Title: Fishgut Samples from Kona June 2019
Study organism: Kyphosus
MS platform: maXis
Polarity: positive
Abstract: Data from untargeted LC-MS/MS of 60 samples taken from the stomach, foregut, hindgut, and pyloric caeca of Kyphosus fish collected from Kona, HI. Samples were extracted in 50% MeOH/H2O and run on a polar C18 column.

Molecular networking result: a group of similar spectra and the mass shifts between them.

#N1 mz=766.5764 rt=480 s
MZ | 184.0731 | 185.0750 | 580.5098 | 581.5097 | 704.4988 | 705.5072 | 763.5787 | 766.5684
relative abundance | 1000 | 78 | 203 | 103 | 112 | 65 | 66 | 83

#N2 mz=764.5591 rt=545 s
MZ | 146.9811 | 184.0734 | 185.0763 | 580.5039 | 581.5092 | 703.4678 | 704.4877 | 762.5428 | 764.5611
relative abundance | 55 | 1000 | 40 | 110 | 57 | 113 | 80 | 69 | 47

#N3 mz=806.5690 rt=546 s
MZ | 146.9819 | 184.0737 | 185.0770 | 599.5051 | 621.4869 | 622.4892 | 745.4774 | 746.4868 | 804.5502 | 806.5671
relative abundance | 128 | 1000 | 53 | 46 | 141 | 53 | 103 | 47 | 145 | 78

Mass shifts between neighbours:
N3 - N2: 42.0098 (+C2H2O)
N1 - N2: 2.0173 (+H2)

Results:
N2: Likely formula C44H78NO7P ([M+H]+, ion C44H79NO7P+). Likely class: Glycerophospholipids.
N3: Likely formula C46H80NO8P ([M+H]+, ion C46H81NO8P+). Likely class: Glycerophospholipids.
N1: The ion is C44H81NO7P+.
